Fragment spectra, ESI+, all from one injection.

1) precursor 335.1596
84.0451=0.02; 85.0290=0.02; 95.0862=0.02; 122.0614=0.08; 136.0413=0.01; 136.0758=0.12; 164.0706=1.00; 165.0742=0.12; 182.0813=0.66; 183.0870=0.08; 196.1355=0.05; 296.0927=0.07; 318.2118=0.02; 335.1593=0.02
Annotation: The ion is C17H23N2O5+. (p = 0.97). tR 169 s.
Candidates for C17H22N2O5 [M+H]+, with the chance of each: CC(=O)c1c(C)[nH]c(C(=O)N2CC3COCCC3(C(=O)O)C2)c1C (0.34); not listed (0.66)
Peak assignments: 136.0758: C8H10NO+; 164.0706: C9H10NO2+; 182.0813: C9H12NO3+; 335.1593: C17H23N2O5+ (precursor)

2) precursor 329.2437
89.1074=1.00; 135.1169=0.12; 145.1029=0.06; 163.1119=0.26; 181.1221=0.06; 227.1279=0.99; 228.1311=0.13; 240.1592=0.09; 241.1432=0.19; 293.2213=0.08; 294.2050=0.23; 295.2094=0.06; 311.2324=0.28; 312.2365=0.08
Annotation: C17H33N2O4+; most likely C17H32N2O4 as [M+H]+. No structure assigned. (p = 0.74). tR 170 s.
Peak assignments: 89.1074: C4H13N2+; 135.1169: C10H15+; 163.1119: C11H15O+; 181.1221: C11H17O2+; 227.1279: C12H19O4+; 240.1592: C13H22NO3+ loss of C4H11NO; 241.1432: C13H21O4+ loss of C4H12N2; 293.2213: C17H29N2O2+ loss of 2 H2O; 294.2050: C17H28NO3+ loss of H2O + NH3; 311.2324: C17H31N2O3+ loss of H2O

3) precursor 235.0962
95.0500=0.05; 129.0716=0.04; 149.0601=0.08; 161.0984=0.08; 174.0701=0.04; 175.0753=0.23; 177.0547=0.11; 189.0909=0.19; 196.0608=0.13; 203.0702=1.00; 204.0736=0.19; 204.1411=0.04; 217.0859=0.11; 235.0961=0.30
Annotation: C13H15O4+; most likely C13H14O4 as [M+H]+. No structure assigned. (p = 0.92). tR 176 s.
Peak assignments: 95.0500: C6H7O+; 149.0601: C9H9O2+ loss of C4H6O2; 175.0753: C11H11O2+ loss of C2H4O2; 177.0547: C10H9O3+ loss of C3H6O; 189.0909: C12H13O2+ loss of CH2O2; 203.0702: C12H11O3+ loss of CH4O; 217.0859: C13H13O3+ loss of H2O; 235.0961: C13H15O4+ (precursor)

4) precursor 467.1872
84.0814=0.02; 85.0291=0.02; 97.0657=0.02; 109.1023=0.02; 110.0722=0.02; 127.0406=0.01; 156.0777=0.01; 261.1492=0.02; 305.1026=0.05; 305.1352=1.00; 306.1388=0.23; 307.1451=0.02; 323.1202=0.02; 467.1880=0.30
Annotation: C21H32NaO10+; most likely C21H32O10 as [M+Na]+. No structure assigned. (p = 0.97). tR 180 s.
Peak assignments: 305.1352: C15H22NaO5+; 467.1880: C21H32NaO10+ (precursor)

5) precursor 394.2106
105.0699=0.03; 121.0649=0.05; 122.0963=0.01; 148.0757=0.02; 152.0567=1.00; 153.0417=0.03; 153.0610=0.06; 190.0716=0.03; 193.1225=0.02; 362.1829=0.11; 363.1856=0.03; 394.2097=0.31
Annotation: C18H28N5O5+; most likely C18H27N5O5 as [M+H]+. No structure assigned. (p = 0.97). tR 184 s.
Candidates for C18H27N5O5 [M+H]+, with the chance of each: CCCCCCCC(=O)Nc1nc2c(ncn2C2CC(O)C(CO)O2)c(=O)[nH]1 (in silico) (0.15); CCCCCCCC(=O)C1(n2cnc3c(=O)[nH]c(N)nc32)CC(O)C(CO)O1 (0.04); Nc1nc2c(ncn2CCC(CO)(CO)COC(=O)C2CCCCC2)c(=O)[nH]1 (0.04); not listed (0.77)
Peak assignments: 121.0649: C8H9O+; 152.0567: C5H6N5O+; 362.1829: C17H24N5O4+ loss of CH4O; 394.2097: C18H28N5O5+ (precursor)

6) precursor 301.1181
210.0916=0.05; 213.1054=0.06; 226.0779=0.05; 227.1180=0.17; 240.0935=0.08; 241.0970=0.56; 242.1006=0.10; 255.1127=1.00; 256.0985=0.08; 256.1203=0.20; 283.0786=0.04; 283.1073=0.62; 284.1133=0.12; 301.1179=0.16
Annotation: The ion is C16H17N2O4+. (p = 1.00). tR 185 s.
Peak assignments: 210.0916: C14H12NO+ loss of C2H5NO3; 227.1180: C14H15N2O+ loss of C2H2O3; 241.0970: C14H13N2O2+ loss of C2H4O2; 255.1127: C15H15N2O2+ loss of CH2O2; 256.0985: C15H14NO3+ loss of CH3NO; 256.1203: C15H16N2O2+•; 283.1073: C16H15N2O3+ loss of H2O; 301.1179: C16H17N2O4+ (precursor)

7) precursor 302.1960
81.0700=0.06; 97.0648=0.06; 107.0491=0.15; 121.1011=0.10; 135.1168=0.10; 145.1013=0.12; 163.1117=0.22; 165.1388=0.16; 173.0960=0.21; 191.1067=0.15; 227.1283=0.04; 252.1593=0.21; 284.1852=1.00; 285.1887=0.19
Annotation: C15H28NO5+; most likely C15H27NO5 as [M+H]+. No structure assigned. (p = 0.80). tR 190 s.
Peak assignments: 81.0700: C6H9+; 97.0648: C6H9O+; 107.0491: C7H7O+; 121.1011: C9H13+; 135.1168: C10H15+; 145.1013: C11H13+; 163.1117: C11H15O+; 173.0960: C12H13O+; 191.1067: C12H15O2+; 227.1283: C12H19O4+ loss of C3H9NO; 252.1593: C14H22NO3+ loss of CH6O2; 284.1852: C15H26NO4+ loss of H2O

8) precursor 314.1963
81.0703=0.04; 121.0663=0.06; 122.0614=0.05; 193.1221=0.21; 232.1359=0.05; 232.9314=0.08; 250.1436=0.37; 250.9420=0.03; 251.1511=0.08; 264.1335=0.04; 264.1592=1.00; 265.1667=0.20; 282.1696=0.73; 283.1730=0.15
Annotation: Tentative composition C16H28NO5+. (p = 0.51). tR 222 s.
Peak assignments: 81.0703: C6H9+; 193.1221: C12H17O2+; 250.1436: C14H20NO3+ loss of C2H8O2; 264.1592: C15H22NO3+ loss of CH6O2; 265.1667: C15H23NO3+•; 282.1696: C15H24NO4+ loss of CH4O

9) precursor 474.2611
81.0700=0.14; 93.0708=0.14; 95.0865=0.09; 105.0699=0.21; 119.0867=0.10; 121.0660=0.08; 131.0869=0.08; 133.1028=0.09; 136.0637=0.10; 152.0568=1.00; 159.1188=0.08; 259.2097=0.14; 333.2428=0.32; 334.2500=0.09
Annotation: LPE 18:4, C23H40NO7P, [M+H]+; lysophosphatidylethanolamine by its class-specific fragments. Double-bond position and branching are not determined. tR 245 s.
Peak assignments: 81.0700: C6H9+; 93.0708: C7H9+; 95.0865: C7H11+; 105.0699: C8H9+; 119.0867: C9H11+; 121.0660: C8H9O+; 333.2428: C21H33O3+; 334.2500: C17H37NO3P+

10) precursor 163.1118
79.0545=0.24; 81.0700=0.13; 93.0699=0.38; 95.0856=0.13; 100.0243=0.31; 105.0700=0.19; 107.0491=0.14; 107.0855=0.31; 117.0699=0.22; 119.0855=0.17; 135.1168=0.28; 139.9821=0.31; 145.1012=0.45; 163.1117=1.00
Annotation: The ion is C11H15O+. (p = 0.98). tR 254 s.
Peak assignments: 79.0545: C6H7+ loss of C5H8O; 81.0700: C6H9+ loss of C5H6O; 93.0699: C7H9+ loss of C4H6O; 95.0856: C7H11+ loss of C4H4O; 105.0700: C8H9+ loss of C3H6O; 107.0491: C7H7O+ loss of C4H8; 107.0855: C8H11+ loss of C3H4O; 117.0699: C9H9+ loss of C2H6O; 119.0855: C9H11+ loss of C2H4O; 135.1168: C10H15+ loss of CO; 145.1012: C11H13+ loss of H2O; 163.1117: C11H15O+ (precursor)

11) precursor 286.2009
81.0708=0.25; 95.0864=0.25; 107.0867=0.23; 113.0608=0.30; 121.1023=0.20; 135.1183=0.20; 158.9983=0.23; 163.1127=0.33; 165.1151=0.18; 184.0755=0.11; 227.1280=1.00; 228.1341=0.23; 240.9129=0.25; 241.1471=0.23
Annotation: The ion is C15H28NO4+. (p = 0.93). tR 254 s.
Peak assignments: 81.0708: C6H9+; 95.0864: C7H11+; 107.0867: C8H11+; 113.0608: C6H9O2+; 121.1023: C9H13+; 165.1151: C10H15NO+•; 227.1280: C12H19O4+ loss of C3H9N

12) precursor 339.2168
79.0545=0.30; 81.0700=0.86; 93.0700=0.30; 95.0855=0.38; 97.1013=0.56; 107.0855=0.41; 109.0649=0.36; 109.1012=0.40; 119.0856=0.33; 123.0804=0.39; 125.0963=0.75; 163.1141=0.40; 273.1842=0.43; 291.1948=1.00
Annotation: The ion is C19H31O5+. (p = 1.00). tR 279 s.
Peak assignments: 79.0545: C6H7+; 81.0700: C6H9+; 93.0700: C7H9+; 95.0855: C7H11+; 97.1013: C7H13+; 107.0855: C8H11+; 109.0649: C7H9O+; 109.1012: C8H13+; 119.0856: C9H11+; 123.0804: C8H11O+; 125.0963: C8H13O+; 273.1842: C18H25O2+ loss of CH6O3; 291.1948: C18H27O3+ loss of CH4O2

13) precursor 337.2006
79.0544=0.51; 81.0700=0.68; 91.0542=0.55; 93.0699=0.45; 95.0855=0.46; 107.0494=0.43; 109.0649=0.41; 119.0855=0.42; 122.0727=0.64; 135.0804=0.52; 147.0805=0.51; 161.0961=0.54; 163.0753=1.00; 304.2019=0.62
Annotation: The ion is C19H29O5+. (p = 1.00). tR 284 s.
Peak assignments: 79.0544: C6H7+; 81.0700: C6H9+; 91.0542: C7H7+; 93.0699: C7H9+; 95.0855: C7H11+; 107.0494: C7H7O+; 109.0649: C7H9O+; 119.0855: C9H11+; 122.0727: C8H10O+•; 135.0804: C9H11O+; 147.0805: C10H11O+; 161.0961: C11H13O+; 163.0753: C10H11O2+

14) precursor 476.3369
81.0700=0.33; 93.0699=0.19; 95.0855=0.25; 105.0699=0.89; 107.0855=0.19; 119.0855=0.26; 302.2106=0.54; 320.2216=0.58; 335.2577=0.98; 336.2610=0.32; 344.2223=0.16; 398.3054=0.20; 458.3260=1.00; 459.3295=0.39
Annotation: The ion is C28H46NO5+. (p = 0.95). tR 291 s.
Peak assignments: 81.0700: C6H9+; 93.0699: C7H9+; 95.0855: C7H11+; 105.0699: C8H9+; 107.0855: C8H11+; 119.0855: C9H11+; 302.2106: C19H28NO2+; 320.2216: C19H30NO3+; 335.2577: C21H35O3+; 344.2223: C21H30NO3+; 398.3054: C26H40NO2+ loss of C2H6O3; 458.3260: C28H44NO4+ loss of H2O

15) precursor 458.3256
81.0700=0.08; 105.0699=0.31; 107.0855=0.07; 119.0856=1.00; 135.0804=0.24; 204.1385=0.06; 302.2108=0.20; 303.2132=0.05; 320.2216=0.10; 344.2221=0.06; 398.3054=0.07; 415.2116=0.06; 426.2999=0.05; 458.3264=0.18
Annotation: The ion is C28H44NO4+. (p = 0.99). tR 292 s.
Peak assignments: 81.0700: C6H9+; 105.0699: C8H9+; 107.0855: C8H11+; 119.0856: C9H11+; 135.0804: C9H11O+; 204.1385: C13H18NO+; 302.2108: C19H28NO2+; 320.2216: C19H30NO3+; 344.2221: C21H30NO3+; 398.3054: C26H40NO2+ loss of C2H4O2; 426.2999: C27H40NO3+ loss of CH4O; 458.3264: C28H44NO4+ (precursor)

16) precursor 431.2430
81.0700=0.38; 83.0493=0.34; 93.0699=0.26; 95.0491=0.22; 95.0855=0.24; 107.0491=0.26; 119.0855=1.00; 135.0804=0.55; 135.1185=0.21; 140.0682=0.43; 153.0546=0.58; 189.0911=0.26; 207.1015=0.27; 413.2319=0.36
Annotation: C25H35O6+; most likely C25H34O6 as [M+H]+. No structure assigned. (p = 0.91). tR 298 s.
Peak assignments: 81.0700: C6H9+; 83.0493: C5H7O+; 93.0699: C7H9+; 95.0491: C6H7O+; 95.0855: C7H11+; 107.0491: C7H7O+; 119.0855: C9H11+; 135.0804: C9H11O+; 153.0546: C8H9O3+; 189.0911: C12H13O2+; 207.1015: C12H15O3+; 413.2319: C25H33O5+ loss of H2O

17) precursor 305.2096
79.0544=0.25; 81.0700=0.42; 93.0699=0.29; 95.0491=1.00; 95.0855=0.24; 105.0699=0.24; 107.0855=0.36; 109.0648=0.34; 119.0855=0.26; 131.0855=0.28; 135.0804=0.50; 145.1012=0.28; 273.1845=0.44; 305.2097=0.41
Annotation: Level 3: related to the [M+H]+ ion of 8-[3-oxo-2-[(E)-pent-2-enyl]cyclopenten-1-yl]octanoic acid, CCC=CCC1=C(CCCCCCCC(=O)O)CCC1=O, with +C (+12.0000 Da). (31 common, 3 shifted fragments) So [M+H]+ of C19H28O3. The scaffold is a hypothesis. tR 301 s.
Peak assignments: 79.0544: C6H7+; 81.0700: C6H9+; 93.0699: C7H9+; 95.0491: C6H7O+; 95.0855: C7H11+; 105.0699: C8H9+; 107.0855: C8H11+; 109.0648: C7H9O+; 119.0855: C9H11+; 131.0855: C10H11+; 135.0804: C9H11O+; 145.1012: C11H13+; 305.2097: C19H29O3+ (precursor)

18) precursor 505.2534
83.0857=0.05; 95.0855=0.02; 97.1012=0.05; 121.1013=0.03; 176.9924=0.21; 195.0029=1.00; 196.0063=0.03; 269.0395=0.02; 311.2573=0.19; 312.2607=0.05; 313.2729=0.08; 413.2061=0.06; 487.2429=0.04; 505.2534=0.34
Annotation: [M+Na]+ of LPG 16:1, C22H43O9P. (p = 0.97). tR 305 s.
Peak assignments: 83.0857: C6H11+; 97.1012: C7H13+; 176.9924: C3H7NaO5P+; 195.0029: C3H9NaO6P+; 313.2729: C19H37O3+; 487.2429: C22H41NaO8P+ loss of H2O; 505.2534: C22H43NaO9P+ (precursor)

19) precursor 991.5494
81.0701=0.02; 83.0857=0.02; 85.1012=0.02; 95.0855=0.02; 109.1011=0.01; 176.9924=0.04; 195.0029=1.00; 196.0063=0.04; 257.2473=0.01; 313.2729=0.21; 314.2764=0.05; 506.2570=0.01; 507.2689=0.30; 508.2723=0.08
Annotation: The ion is C44H90NaO18P2+. Class: Glycerophospholipids. (p = 0.91). tR 308 s.
Peak assignments: 195.0029: C3H9NaO6P+; 313.2729: C19H37O3+

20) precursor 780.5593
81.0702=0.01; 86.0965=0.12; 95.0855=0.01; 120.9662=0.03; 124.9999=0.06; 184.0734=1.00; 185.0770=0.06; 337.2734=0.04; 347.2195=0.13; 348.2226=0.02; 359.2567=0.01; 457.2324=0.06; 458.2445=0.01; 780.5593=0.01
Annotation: C44H79NO8P+; most likely C44H78NO8P as [M+H]+. No structure assigned. (p = 0.97). tR 310 s.
Peak assignments: 86.0965: C5H12N+; 124.9999: C2H6O4P+; 184.0734: C5H15NO4P+; 337.2734: C21H37O3+; 347.2195: C21H31O4+; 457.2324: C23H38O7P+; 780.5593: C44H79NO8P+ (precursor)

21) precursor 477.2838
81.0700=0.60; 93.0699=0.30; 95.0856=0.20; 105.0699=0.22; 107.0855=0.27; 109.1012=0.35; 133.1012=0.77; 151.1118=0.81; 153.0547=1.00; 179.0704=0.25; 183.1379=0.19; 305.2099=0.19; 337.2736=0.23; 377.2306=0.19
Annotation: The ion is C27H41O7+. (p = 0.91). tR 314 s.
Peak assignments: 81.0700: C6H9+; 93.0699: C7H9+; 95.0856: C7H11+; 105.0699: C8H9+; 107.0855: C8H11+; 109.1012: C8H13+; 133.1012: C10H13+; 151.1118: C10H15O+; 153.0547: C8H9O3+; 179.0704: C10H11O3+; 183.1379: C11H19O2+; 305.2099: C19H29O3+; 337.2736: C21H37O3+; 377.2306: C22H33O5+

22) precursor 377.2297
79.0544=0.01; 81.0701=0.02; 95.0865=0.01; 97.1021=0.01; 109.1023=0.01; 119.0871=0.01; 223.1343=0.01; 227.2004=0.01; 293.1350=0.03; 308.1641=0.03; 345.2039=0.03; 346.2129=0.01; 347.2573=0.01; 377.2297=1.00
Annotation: C20H34NaO5+; most likely C20H34O5 as [M+Na]+. No structure assigned. (p = 0.95). tR 322 s.
Peak assignments: 79.0544: C6H7+; 81.0701: C6H9+; 95.0865: C7H11+; 97.1021: C7H13+; 109.1023: C8H13+; 223.1343: C13H19O3+; 227.2004: C14H27O2+; 293.1350: C14H22NaO5+ loss of C6H12; 345.2039: C19H30NaO4+ loss of CH4O; 346.2129: C19H31NaO4+•; 377.2297: C20H34NaO5+ (precursor)

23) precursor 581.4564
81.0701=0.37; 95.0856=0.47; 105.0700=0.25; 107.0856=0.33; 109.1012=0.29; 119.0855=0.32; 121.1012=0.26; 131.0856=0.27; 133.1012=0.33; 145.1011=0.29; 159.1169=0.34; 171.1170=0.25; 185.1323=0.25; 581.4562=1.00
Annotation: The ion is C38H61O4+. (p = 0.93). tR 325 s.
Peak assignments: 81.0701: C6H9+; 95.0856: C7H11+; 105.0700: C8H9+; 107.0856: C8H11+; 109.1012: C8H13+; 119.0855: C9H11+; 121.1012: C9H13+; 131.0856: C10H11+; 133.1012: C10H13+; 145.1011: C11H13+; 159.1169: C12H15+; 171.1170: C13H15+; 185.1323: C14H17+; 581.4562: C38H61O4+ (precursor)

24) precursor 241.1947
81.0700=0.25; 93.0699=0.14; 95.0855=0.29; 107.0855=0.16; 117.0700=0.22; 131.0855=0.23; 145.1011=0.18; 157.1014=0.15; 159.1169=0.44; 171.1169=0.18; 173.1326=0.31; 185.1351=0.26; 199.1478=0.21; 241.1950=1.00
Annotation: The ion is C18H25+. (p = 0.99). tR 325 s.
Peak assignments: 81.0700: C6H9+; 93.0699: C7H9+; 95.0855: C7H11+; 107.0855: C8H11+; 117.0700: C9H9+; 131.0855: C10H11+; 145.1011: C11H13+ loss of C7H12; 157.1014: C12H13+ loss of C6H12; 159.1169: C12H15+ loss of C6H10; 171.1169: C13H15+ loss of C5H10; 173.1326: C13H17+ loss of C5H8; 199.1478: C15H19+ loss of C3H6; 241.1950: C18H25+ (precursor)

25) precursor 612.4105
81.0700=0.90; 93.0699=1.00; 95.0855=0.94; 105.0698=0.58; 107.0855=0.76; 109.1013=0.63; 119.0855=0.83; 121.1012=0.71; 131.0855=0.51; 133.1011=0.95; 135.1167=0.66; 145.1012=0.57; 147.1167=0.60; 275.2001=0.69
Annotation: Tentative composition C33H58NO9+. (p = 0.50). tR 339 s.
Peak assignments: 81.0700: C6H9+; 93.0699: C7H9+; 95.0855: C7H11+; 105.0698: C8H9+; 107.0855: C8H11+; 109.1013: C8H13+; 119.0855: C9H11+; 121.1012: C9H13+; 131.0855: C10H11+; 133.1011: C10H13+; 135.1167: C10H15+; 145.1012: C11H13+; 147.1167: C11H15+; 275.2001: C18H27O2+

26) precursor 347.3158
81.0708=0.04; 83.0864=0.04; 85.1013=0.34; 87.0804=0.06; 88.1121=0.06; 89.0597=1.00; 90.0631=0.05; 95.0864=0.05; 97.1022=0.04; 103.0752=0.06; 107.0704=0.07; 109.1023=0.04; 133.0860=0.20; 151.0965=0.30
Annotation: The ion is C20H43O4+. Class: Organooxygen compounds. (p = 1.00). tR 344 s.
Peak assignments: 85.1013: C6H13+; 87.0804: C5H11O+; 95.0864: C7H11+; 97.1022: C7H13+; 103.0752: C5H11O2+; 107.0704: C4H11O3+; 151.0965: C6H15O4+

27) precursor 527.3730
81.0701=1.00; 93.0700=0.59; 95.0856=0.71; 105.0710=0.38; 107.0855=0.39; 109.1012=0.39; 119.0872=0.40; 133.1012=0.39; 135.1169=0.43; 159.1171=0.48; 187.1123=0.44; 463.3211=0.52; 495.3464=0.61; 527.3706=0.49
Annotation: The ion is C33H51O5+. (p = 0.93). tR 353 s.
Peak assignments: 81.0701: C6H9+; 93.0700: C7H9+; 95.0856: C7H11+; 105.0710: C8H9+; 107.0855: C8H11+; 109.1012: C8H13+; 133.1012: C10H13+; 135.1169: C10H15+; 159.1171: C12H15+; 187.1123: C13H15O+; 463.3211: C31H43O3+ loss of C2H8O2; 495.3464: C32H47O4+ loss of CH4O; 527.3706: C33H51O5+ (precursor)

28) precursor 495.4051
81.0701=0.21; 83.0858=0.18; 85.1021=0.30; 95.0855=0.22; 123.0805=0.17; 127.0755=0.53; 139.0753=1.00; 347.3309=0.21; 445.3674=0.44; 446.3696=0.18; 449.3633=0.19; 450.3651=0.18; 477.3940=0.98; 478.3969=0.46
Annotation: The ion is C30H55O5+. (p = 0.99). tR 362 s.
Peak assignments: 81.0701: C6H9+; 83.0858: C6H11+; 85.1021: C6H13+; 95.0855: C7H11+; 123.0805: C8H11O+; 127.0755: C7H11O2+; 139.0753: C8H11O2+; 347.3309: C24H43O+; 445.3674: C29H49O3+ loss of CH6O2; 449.3633: C28H49O4+ loss of C2H6O; 477.3940: C30H53O4+ loss of H2O

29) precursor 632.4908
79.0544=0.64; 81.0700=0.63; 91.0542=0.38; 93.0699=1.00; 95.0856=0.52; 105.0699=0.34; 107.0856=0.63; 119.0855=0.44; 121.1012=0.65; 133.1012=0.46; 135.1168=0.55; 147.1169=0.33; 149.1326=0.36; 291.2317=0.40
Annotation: C38H66NO6+ fits the precursor and fragments; [M+H]+ of C38H65NO6. Structure not assigned. tR 379 s.
Peak assignments: 79.0544: C6H7+; 81.0700: C6H9+; 91.0542: C7H7+; 93.0699: C7H9+; 95.0856: C7H11+; 105.0699: C8H9+; 107.0856: C8H11+; 119.0855: C9H11+; 121.1012: C9H13+; 133.1012: C10H13+; 135.1168: C10H15+; 147.1169: C11H15+; 149.1326: C11H17+; 291.2317: C19H31O2+

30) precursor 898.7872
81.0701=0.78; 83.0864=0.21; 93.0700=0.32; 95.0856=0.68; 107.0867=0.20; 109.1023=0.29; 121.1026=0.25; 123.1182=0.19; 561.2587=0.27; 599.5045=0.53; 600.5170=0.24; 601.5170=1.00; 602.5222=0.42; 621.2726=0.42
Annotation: The ion is C57H104NO6+. (p = 0.99). tR 391 s.
Peak assignments: 81.0701: C6H9+; 83.0864: C6H11+; 93.0700: C7H9+; 95.0856: C7H11+; 107.0867: C8H11+; 109.1023: C8H13+; 599.5045: C39H67O4+; 600.5170: C35H70NO6+; 601.5170: C39H69O4+

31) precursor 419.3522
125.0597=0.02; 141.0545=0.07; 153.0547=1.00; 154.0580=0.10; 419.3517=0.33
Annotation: C27H47O3+; most likely C27H46O3 as [M+H]+. No structure assigned. (p = 0.91). tR 397 s.
Candidates for C27H46O3 [M+H]+, with the chance of each: CCCCCCCCCCCCCCCCCCCCC1=CC(=O)C=C(OC)C1=O (in silico) (0.08); COc1c(O)cc(O)cc1CCC(C)CCCC(C)CCCC(C)CCC=C(C)C (0.04); not listed (0.88)
Peak assignments: 141.0545: C7H9O3+; 153.0547: C8H9O3+; 419.3517: C27H47O3+ (precursor)

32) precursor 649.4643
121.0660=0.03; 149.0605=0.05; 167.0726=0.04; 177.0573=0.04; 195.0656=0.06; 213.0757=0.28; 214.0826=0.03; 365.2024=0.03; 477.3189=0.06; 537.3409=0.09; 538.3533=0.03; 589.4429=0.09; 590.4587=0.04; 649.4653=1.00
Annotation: C36H66NaO8+; most likely C36H66O8 as [M+Na]+. No structure assigned. (p = 0.91). tR 398 s.
Peak assignments: 121.0660: C8H9O+; 149.0605: C9H9O2+; 195.0656: C10H11O4+; 213.0757: C10H13O5+; 477.3189: C26H46NaO6+; 537.3409: C28H50NaO8+; 589.4429: C34H62NaO6+ loss of C2H4O2; 590.4587: C36H62O6+•; 649.4653: C36H66NaO8+ (precursor)

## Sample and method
Organism or sample type: Zea mays with Bacillus subtilis
MS platform: Q-Exactive
Preparation in this study: Plant tissue dissected and extracted with methanol; untargeted LC-MS/MS on a Q-Exactive.
Treatment: Bacillus subtilis inoculation
Material: corn plant tissue
Extract: methanol
Data set: Corn-Bacillus Interaction V
